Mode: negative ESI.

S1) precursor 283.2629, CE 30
59.012   1
71.015   1 C3H3O2-
85.030   2 C4H5O2- (C14H30 lost)
101.025   1
283.263   100 C18H35O2- precursor
Identity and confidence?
Ion formula C18H35O2-; adduct and structure open. Confidence 0.96. Elutes at 1.1 min.

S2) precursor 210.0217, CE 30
76.021   9
78.034   62 C5H4N- (C4H4O3S lost)
82.993   38
86.993   23
90.987   8
95.050   61 C6H7O- (C3HNO2S lost)
104.046   8
110.005   16
118.029   34 C7H4NO- (C2H4O2S lost)
119.011   11
134.005   9 C7H4NS- (C2H4O3 lost)
137.998   14
138.029   12
138.037   14 C7H8NS- (C2O3 lost)
139.040   100 C7H7O3- (C2HNS lost)
146.023   59
151.109   7
153.000   44 C7H5O2S- (C2H3NO lost)
162.001   12
164.988   15
165.004   13
210.024   9 C9H8NO3S- precursor
Annotation?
C9H8NO3S-; most likely C9H9NO3S as [M-H]-. No structure assigned. Confidence 0.75. Elutes at 0.8 min.

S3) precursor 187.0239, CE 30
69.035   7 C4H5O- (C3H2O5 lost)
71.016   5
87.008   8 C3H3O3- (C4H4O3 lost)
97.028   6
99.009   100 C4H3O3- (C3H4O3 lost)
Best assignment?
Ion formula C7H7O6-; adduct and structure open. Confidence 1.00. Elutes at 1.4 min.

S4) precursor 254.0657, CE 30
65.999   100 C3NO- (C8H12O5 lost)
97.030   5 C5H5O2- (C6H7NO4 lost)
98.024   66 C4H4NO2- (C7H8O4 lost)
What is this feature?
C11H12NO6-; most likely C11H13NO6 as [M-H]-. No structure assigned. Confidence 0.73. Elutes at 0.7 min.

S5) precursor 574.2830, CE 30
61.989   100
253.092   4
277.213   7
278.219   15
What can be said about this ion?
No annotation. Elutes at 1.4 min.

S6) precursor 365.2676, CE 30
347.258   100 C22H35O3- (H2O lost)
365.270   16 C22H37O4- precursor
Annotation?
C22H37O4-; most likely C22H38O4 as [M-H]-. No structure assigned. Confidence 0.99. Elutes at 1.0 min.

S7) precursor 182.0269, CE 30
41.004   12 C2HO- (C6H7NOS lost)
42.000   6 CNO- (C7H8OS lost)
65.997   22
71.015   16 C3H3O2- (C5H5NS lost)
76.016   8
97.011   41 C5H5S- (C3H3NO2 lost)
118.029   100 C7H4NO- (CH4OS lost)
122.010   27
124.021   5
125.003   11
152.013   12
Which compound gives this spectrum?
Ion formula C8H8NO2S-; adduct and structure open. This ion alone may not settle the call. Confidence 0.92. Elutes at 0.7 min.

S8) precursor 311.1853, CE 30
249.184   8 C16H25O2- (CH2O3 lost)
267.194   100 C16H27O3- (CO2 lost)
275.159   7
293.173   17 C17H25O4- (H2O lost)
What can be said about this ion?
C17H27O5-; most likely C17H28O5 as [M-H]-. No structure assigned. Confidence 0.98. Elutes at 1.2 min.
Chance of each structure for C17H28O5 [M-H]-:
- 11-(2-hydroxy-3,4-dimethyl-5-oxofuran-2-yl)undecanoic acid, CC1=C(C)C(O)(CCCCCCCCCCC(=O)O)OC1=O: 35%
- other: 65%

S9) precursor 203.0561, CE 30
43.019   8 C2H3O- (C6H8O5 lost)
59.015   100 C2H3O2- (C6H8O4 lost)
69.035   9 C4H5O- (C4H6O5 lost)
71.013   14 C3H3O2- (C5H8O4 lost)
79.018   5 C5H3O- (C3H8O5 lost)
83.015   22 C4H3O2- (C4H8O4 lost)
85.029   5 C4H5O2- (C4H6O4 lost)
87.048   5
97.030   13 C5H5O2- (C3H6O4 lost)
Annotation?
Ion formula C8H11O6-; adduct and structure open. Confidence 1.00. Elutes at 1.2 min.
Chance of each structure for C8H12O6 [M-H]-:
- CC(=O)OC1C2OCC(O2)C(O)C1O: 10%
- CC(=O)OC1C(O)C2COC(O2)C1O: 10%
- other: 80%

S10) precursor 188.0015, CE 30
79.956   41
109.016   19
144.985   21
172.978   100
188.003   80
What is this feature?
Ion formula C6H6NO4S-; adduct and structure open. Confidence 1.00. Elutes at 1.2 min.

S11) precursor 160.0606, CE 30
42.000   100 CNO- (C5H10O3 lost)
44.016   6
59.014   30 C2H3O2- (C4H7NO2 lost)
99.929   10
116.925   42
What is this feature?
Ion formula C6H10NO4-; adduct and structure open. Confidence 0.93. Elutes at 1.2 min.
Chance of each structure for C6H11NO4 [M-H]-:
- O-Acetyl-L-homoserine, CC(=O)OCCC(N)C(=O)O: 6%
- (3-formamido-2-hydroxypropyl) acetate, CC(=O)OCC(O)CNC=O: 6%
- 3-acetyloxy-2-(methylamino)propanoic acid, CNC(COC(C)=O)C(=O)O (in silico): 4%
- other: 84%

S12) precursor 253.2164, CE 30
59.015   4 C2H3O2- (C14H26 lost)
61.989   1
113.019   2
157.123   2 C9H17O2- (C7H12 lost)
253.216   100 C16H29O2- precursor
Identity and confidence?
Ion formula C16H29O2-; adduct and structure open. Confidence 0.95. Elutes at 0.7 min.

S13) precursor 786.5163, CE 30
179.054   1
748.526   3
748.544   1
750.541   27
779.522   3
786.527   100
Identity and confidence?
No confident match or formula. Elutes at 1.3 min.

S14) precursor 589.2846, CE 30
59.012   13 C2H3O2-
61.987   14
75.010   67 C2H3O3-
103.004   70 C3H3O4-
275.192   100
Best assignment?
Precursor ion composition C35H39F2N2O4-; no structure assigned. Elutes at 1.6 min.

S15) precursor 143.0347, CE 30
41.004   76 C2HO- (C4H6O3 lost)
43.019   100 C2H3O- (C4H4O3 lost)
44.999   31 CHO2- (C5H6O2 lost)
51.023   9 C4H3- (C2H4O4 lost)
55.018   26 C3H3O- (C3H4O3 lost)
57.037   6
59.014   35 C2H3O2- (C4H4O2 lost)
67.019   9 C4H3O- (C2H4O3 lost)
69.035   9 C4H5O- (C2H2O3 lost)
71.013   40 C3H3O2- (C3H4O2 lost)
79.019   10 C5H3O- (CH2O2 + H2O lost)
80.916   10
83.014   4 C4H3O2- (C2H4O2 lost)
87.008   4 C3H3O3- (C3H4O lost)
95.014   12 C5H3O2- (CH4O2 lost)
97.030   7 C5H5O2- (CH2O2 lost)
Annotation?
Ion formula C6H7O4-; adduct and structure open. Confidence 1.00. Elutes at 1.2 min.

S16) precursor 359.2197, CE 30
43.019   48 C2H3O-
59.013   100 C2H3O2-
69.035   67 C4H5O-
71.014   39 C3H3O2-
80.920   29
81.035   29 C5H5O-
95.048   30
97.029   86 C5H5O2-
121.103   45 C9H13-
137.095   28
147.079   42
151.112   62 C10H15O-
153.089   50
157.086   30 C8H13O3-
163.074   31
173.096   53 C12H13O- (C10H18O3 lost)
177.129   49 C12H17O- (C10H14O3 lost)
187.108   28
195.098   28
205.123   67 C13H17O2- (C9H14O2 lost)
217.164   42
269.187   33
Which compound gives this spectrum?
C22H31O4-; most likely C22H32O4 as [M-H]-. No structure assigned. Confidence 0.90. Elutes at 1.0 min.

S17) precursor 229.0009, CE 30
96.960   100 HO4S- (C5H8O4 lost)
98.956   20
138.970   17 C2H3O5S- (C3H6O3 lost)
229.000   4 C5H9O8S- precursor
What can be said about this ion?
C5H9O8S-; most likely C5H10O8S as [M-H]-. No structure assigned. Confidence 0.99. Elutes at 0.9 min.
Chance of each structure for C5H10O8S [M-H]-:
- O=S(=O)(O)OCC1OC(O)C(O)C1O: 29%
- O=C(CO)C(O)C(O)COS(=O)(=O)O (in silico): 8%
- O=S(=O)(O)OC1OC(CO)C(O)C1O: 4%
- other: 59%

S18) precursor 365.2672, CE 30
347.256   100 C22H35O3- (H2O lost)
365.268   19 C22H37O4- precursor
What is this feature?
C22H37O4-; most likely C22H38O4 as [M-H]-. No structure assigned. Likely class: Fatty Acyls. Confidence 0.99. Elutes at 1.6 min.

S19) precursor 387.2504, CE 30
59.014   17 C2H3O2-
78.920   23
316.164   100
316.187   7
372.221   34
Annotation?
C22H36NaO4-; most likely C22H38O4 as [M+Na-2H]-. No structure assigned. Likely class: Fatty Acyls. This ion alone may not settle the call. Confidence 0.92. Elutes at 1.0 min.

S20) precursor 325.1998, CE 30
78.921   4
122.040   5
193.160   5 C13H21O- (C5H8O4 lost)
207.174   9 C14H23O- (C4H6O4 lost)
249.183   75 C16H25O2- (C2H4O3 lost)
275.164   35 C17H23O3- (CH6O2 lost)
281.218   16
293.175   100 C17H25O4- (CH4O lost)
307.178   5
325.203   13 C18H29O5- precursor
Identity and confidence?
C18H29O5-; most likely C18H30O5 as [M-H]-. No structure assigned. Confidence 0.98. Elutes at 0.9 min.
Chance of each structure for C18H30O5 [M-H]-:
- 11-(2-methoxy-3,4-dimethyl-5-oxofuran-2-yl)undecanoic acid, COC1(CCCCCCCCCCC(=O)O)OC(=O)C(C)=C1C: 19%
- COC(=O)CCCCCCCCCCC1(O)OC(=O)C(C)=C1C: 5%
- CCC=C(C)C=CCCCC1(OC)CC(C)C(CC(=O)O)OO1: 3%
- other: 73%

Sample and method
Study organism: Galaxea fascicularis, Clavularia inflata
Acquired on: ABI Sciex 6600 TripleTOF
Material: whole coral holobiont
Treatment: heat stress (33 °C)
Method: HILIC, negative mode
Time: 72 h
This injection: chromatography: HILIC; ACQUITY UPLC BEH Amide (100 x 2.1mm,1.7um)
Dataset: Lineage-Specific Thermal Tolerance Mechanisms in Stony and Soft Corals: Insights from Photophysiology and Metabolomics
